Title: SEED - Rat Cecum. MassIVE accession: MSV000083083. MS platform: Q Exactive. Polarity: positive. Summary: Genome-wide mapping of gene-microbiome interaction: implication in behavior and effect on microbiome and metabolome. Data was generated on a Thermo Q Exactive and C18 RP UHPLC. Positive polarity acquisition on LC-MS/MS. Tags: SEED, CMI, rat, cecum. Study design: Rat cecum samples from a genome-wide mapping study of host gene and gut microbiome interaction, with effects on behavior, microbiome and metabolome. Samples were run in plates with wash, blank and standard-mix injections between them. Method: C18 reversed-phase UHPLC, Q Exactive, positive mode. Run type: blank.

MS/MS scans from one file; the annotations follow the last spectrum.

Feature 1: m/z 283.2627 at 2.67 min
55.0547 | 12 C4H7+; 57.0704 | 12 C4H9+; 67.0545 | 14 C5H7+; 69.0702 | 25 C5H9+; 71.0495 | 7 C4H7O+; 71.0859 | 8 C5H11+; 81.0700 | 38 C6H9+; 83.0856 | 24 C6H11+; 85.1012 | 3 C6H13+; 93.0699 | 7 C7H9+; 95.0855 | 48 C7H11+; 97.1012 | 15 C7H13+; 107.0855 | 10 C8H11+; 109.1012 | 29 C8H13+; 111.1168 | 4 C8H15+; 121.1011 | 13 C9H13+; 123.1168 | 10 C9H15+; 135.1164 | 13 C10H15+; 137.1324 | 4 C10H17+; 149.1328 | 7 C11H17+; 163.1478 | 7; 283.2625 | 100 C18H35O2+ precursor
Feature 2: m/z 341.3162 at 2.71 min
54.9042 | 6; 57.0704 | 5 C4H9+; 69.0700 | 6 C5H9+; 81.0702 | 6 C6H9+; 85.0762 | 32 C4H9N2+; 86.0599 | 100 C4H8NO+; 87.0975 | 6; 95.0855 | 11 C7H11+; 103.0867 | 48 C4H11N2O+; 106.8466 | 6; 119.0640 | 6; 190.8451 | 6; 225.1649 | 7; 281.2950 | 14 C18H37N2+ (loss of C2H4O2); 282.2810 | 7; 310.8040 | 7
Feature 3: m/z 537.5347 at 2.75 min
281.2946 | 25 C18H37N2+; 282.2784 | 100 C18H36NO+; 283.2819 | 10; 299.3053 | 17 C18H39N2O+
Feature 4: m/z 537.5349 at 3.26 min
281.2939 | 21 C18H37N2+; 282.2783 | 100 C18H36NO+; 282.3068 | 5; 283.2833 | 12; 299.3054 | 15 C18H39N2O+
Feature 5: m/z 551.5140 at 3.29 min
168.9314 | 7; 174.0667 | 7; 281.2944 | 40 C18H37N2+; 282.2787 | 91 C18H36NO+; 283.2827 | 11; 295.2747 | 35 C18H35N2O+; 296.2580 | 100 C18H34NO2+; 299.3056 | 13 C18H39N2O+; 313.2847 | 12 C18H37N2O2+; 336.3565 | 9
Feature 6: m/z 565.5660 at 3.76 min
281.2946 | 25 C18H37N2+; 282.2783 | 100 C18H36NO+; 283.2818 | 11; 299.3049 | 16 C18H39N2O+; 309.3256 | 26 C20H41N2+; 310.3093 | 96 C20H40NO+; 311.3131 | 11; 327.3363 | 16 C20H43N2O+
Feature 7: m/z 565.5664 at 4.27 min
281.2949 | 38 C18H37N2+; 282.2784 | 95 C18H36NO+; 282.3062 | 4; 283.2830 | 4; 299.3055 | 22 C18H39N2O+; 309.3248 | 33; 310.3094 | 100 C20H40NO+; 311.3138 | 5; 327.3378 | 22 C20H43N2O+
Feature 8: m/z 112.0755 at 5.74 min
67.0546 | 2 C5H7+ (loss of CH3NO); 68.0498 | 4 C4H6N+ (loss of C2H4O); 69.0449 | 7; 69.0702 | 5 C5H9+ (loss of HNCO); 70.0290 | 26 C3H4NO+ (loss of C3H6); 70.0402 | 21; 70.0654 | 24 C4H8N+ (loss of C2H2O); 71.0322 | 1; 71.0494 | 2 C4H7O+ (loss of C2H3N); 72.9373 | 1; 83.0603 | 13; 83.0858 | 1; 84.0443 | 11 C4H6NO+ (loss of C2H4); 84.0554 | 8; 84.0637 | 2; 84.0810 | 4 C5H10N+ (loss of CO); 88.0044 | 1; 89.0019 | 2; 94.0651 | 2 C6H8N+ (loss of H2O); 95.0488 | 1 C6H7O+ (loss of NH3); 96.0444 | 2 C5H6NO+ (loss of CH4); 112.0758 | 100 C6H10NO+ precursor
Feature 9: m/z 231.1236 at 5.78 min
52.9834 | 3; 61.0339 | 3; 82.0659 | 3 C5H8N+; 107.0606 | 5 C6H7N2+; 124.0872 | 5 C6H10N3+; 147.0920 | 4 C9H11N2+ (loss of C3H4N2O); 148.0869 | 45 C8H10N3+ (loss of C4H5NO); 149.0714 | 15 C8H9N2O+ (loss of C4H6N2); 149.0826 | 45 C7H9N4+ (loss of C5H6O); 150.0669 | 17 C7H8N3O+ (loss of C5H7N); 161.1062 | 4; 172.0872 | 15 C10H10N3+ (loss of C2H5NO); 188.1185 | 6 C11H14N3+ (loss of HNCO); 189.1145 | 31; 190.0979 | 20 C10H12N3O+ (loss of C2H3N); 213.1163 | 5; 214.0966 | 6 C12H12N3O+ (loss of NH3); 231.1253 | 100 C12H15N4O+ precursor
Feature 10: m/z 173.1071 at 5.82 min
132.0808 | 1 C9H10N+ (loss of C2H3N); 133.0763 | 1 C8H9N2+ (loss of C3H4); 149.9400 | 1; 173.1068 | 100 C11H13N2+ precursor
Feature 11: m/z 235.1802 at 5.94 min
90.9765 | 3; 124.0868 | 2; 134.0968 | 2 C9H12N+; 150.1273 | 3 C10H16N+ (loss of C4H7NO); 176.1432 | 17 C12H18N+ (loss of C2H5NO); 190.1604 | 3; 235.1806 | 100 C14H23N2O+ precursor
Feature 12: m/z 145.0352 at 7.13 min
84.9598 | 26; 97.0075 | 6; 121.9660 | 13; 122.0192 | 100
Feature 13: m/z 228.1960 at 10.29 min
55.0547 | 11 C4H7+; 67.0546 | 41 C5H7+; 69.0701 | 17 C5H9+; 79.0545 | 8 C6H7+; 81.0701 | 56 C6H9+; 83.0857 | 41 C6H11+; 85.0648 | 9 C5H9O+; 95.0856 | 100 C7H11+; 97.1014 | 45 C7H13+; 109.1011 | 84 C8H13+; 110.1262 | 9; 119.0861 | 27 C9H11+; 123.1176 | 8 C9H15+; 133.1015 | 18 C10H13+ (loss of C3H13NO2); 147.1169 | 16 C11H15+ (loss of C2H11NO2); 149.8578 | 8; 169.9665 | 8; 175.1476 | 64 C13H19+ (loss of 2 H2O + NH3); 193.1584 | 12 C13H21O+ (loss of H2O + NH3); 210.1844 | 11 C13H24NO+ (loss of H2O); 228.1966 | 24 C13H26NO2+ precursor
Feature 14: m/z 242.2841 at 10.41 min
57.0703 | 24 C4H9+; 71.0857 | 23 C5H11+; 226.0818 | 11; 242.2841 | 100 C16H36N+ precursor
Feature 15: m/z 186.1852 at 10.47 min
55.0547 | 5 C4H7+; 61.8987 | 3; 71.0855 | 7 C5H11+; 83.0855 | 4 C6H11+; 88.0213 | 15; 110.9336 | 3; 116.1068 | 56 C6H14NO+ (loss of C5H10); 120.9651 | 5; 121.9658 | 4; 122.9643 | 21; 145.9806 | 4; 154.9543 | 4; 186.1852 | 100 C11H24NO+ precursor
Feature 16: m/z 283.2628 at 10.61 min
55.0546 | 31 C4H7+; 69.0702 | 43 C5H9+; 81.0701 | 52 C6H9+; 83.0858 | 37 C6H11+; 95.0854 | 89 C7H11+; 109.1009 | 34 C8H13+; 152.0688 | 24; 177.1662 | 23; 177.9541 | 21; 204.9704 | 25; 231.9003 | 33; 283.2623 | 100 C18H35O2+ precursor
Feature 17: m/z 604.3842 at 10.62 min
87.0441 | 28 C4H7O2+; 121.0646 | 21 C8H9O+; 163.0759 | 6 C10H11O2+; 177.1272 | 100 C12H17O+; 178.1289 | 4; 207.1020 | 46 C12H15O3+; 263.1641 | 57 C16H23O3+; 388.1557 | 5; 414.4618 | 5

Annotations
1 (283.2627): C18H35O2+; most likely C18H34O2 as [M+H]+. No structure assigned.
2 (341.3162): C20H41N2O2+; most likely C20H40N2O2 as [M+H]+. No structure assigned.
Ranked candidates for C20H40N2O2 [M+H]+: CCCCCCCCCCCCCCCC(=O)NCCNC(C)=O (in silico), p=20%; something else, p=80%
3 (537.5347): C34H69N2O2+; most likely C34H68N2O2 as [M+H]+. No structure assigned.
Ranked candidates for C34H68N2O2 [M+H]+: N-[2-(hexadecanoylamino)ethyl]hexadecanamide, CCCCCCCCCCCCCCCC(=O)NCCNC(=O)CCCCCCCCCCCCCCC, p=58%; something else, p=42%
4 (537.5349): C34H69N2O2+; most likely C34H68N2O2 as [M+H]+. No structure assigned.
Ranked candidates for C34H68N2O2 [M+H]+: N-[2-(hexadecanoylamino)ethyl]hexadecanamide, CCCCCCCCCCCCCCCC(=O)NCCNC(=O)CCCCCCCCCCCCCCC, p=57%; something else, p=43%
5 (551.5140): Ion formula probably C34H67N2O3+.
6 (565.5660): C36H73N2O2+; most likely C36H72N2O2 as [M+H]+. No structure assigned. Class: Fatty Acyls.
Ranked candidates for C36H72N2O2 [M+H]+: N-[2-(hexadecanoylamino)ethyl]octadecanamide, CCCCCCCCCCCCCCCCCC(=O)NCCNC(=O)CCCCCCCCCCCCCCC, p=56%; something else, p=44%
7 (565.5664): C36H73N2O2+; most likely C36H72N2O2 as [M+H]+. No structure assigned. Class: Fatty Acyls.
Ranked candidates for C36H72N2O2 [M+H]+: N-[2-(hexadecanoylamino)ethyl]octadecanamide, CCCCCCCCCCCCCCCCCC(=O)NCCNC(=O)CCCCCCCCCCCCCCC, p=56%; something else, p=44%
8 (112.0755): C6H10NO+; most likely C6H9NO as [M+H]+. No structure assigned.
Ranked candidates for C6H9NO [M+H]+: N-Vinyl-2-pyrrolidone, C=CN1CCCC1=O, p=8%; 2-methyl-3,5-dihydro-2H-pyridin-4-one, CC1CC(=O)CC=N1, p=5%; Cc1nc(C)c(C)o1, p=4%; 4-[(E)-prop-1-enyl]azetidin-2-one, CC=CC1CC(=O)N1, p=3%; something else, p=80%
9 (231.1236): Composition C12H15N4O+; not identified further.
10 (173.1071): Composition C11H13N2+; not identified further.
11 (235.1802): Composition C14H23N2O+; not identified further.
Ranked candidates for C14H22N2O [M+H]+: CC(=O)NCCCCNCCc1ccccc1, p=8%; CC(=O)NCCCCCNCc1ccccc1, p=6%; CC(CC(N)=O)NC(C)(C)Cc1ccccc1 (in silico), p=3%; something else, p=83%
12 (145.0352): Unknown.
13 (228.1960): Composition C13H26NO2+; not identified further.
14 (242.2841): Composition C16H36N+; not identified further. Class: Organonitrogen compounds.
15 (186.1852): C11H24NO+; most likely C11H23NO as [M+H]+. No structure assigned.
Ranked candidates for C11H23NO [M+H]+: CCC(C)CNC(=O)C(C)C(C)C (in silico), p=12%; N-[(2S)-2-methylbutyl]hexanamide, CCCCCC(=O)NCC(C)CC, p=8%; 3-methyl-N-(2-methylbutyl)pentanamide, CCC(C)CNC(=O)CC(C)CC, p=8%; N-pentylhexanamide, CCCCCNC(=O)CCCCC, p=7%; something else, p=65%
16 (283.2628): Composition C18H35O2+; not identified further.
Ranked candidates for C18H34O2 [M+H]+: Octadecanolide, O=C1CCCCCCCCCCCCCCCCCO1, p=28%; something else, p=72%
17 (604.3842): Cc1cc(CCC(=O)OCCOCCOCCOC(=O)CCc2cc(C)c(O)c(C(C)(C)C)c2)cc(C(C)(C)C)c1O or a close isomer (C34H50O8, [M+NH4]+). Class: Benzene and substituted derivatives.
Ranked candidates for C34H50O8 [M+NH4]+: Cc1cc(CCC(=O)OCCOCCOCCOC(=O)CCc2cc(C)c(O)c(C(C)(C)C)c2)cc(C(C)(C)C)c1O, p=42%; something else, p=58%
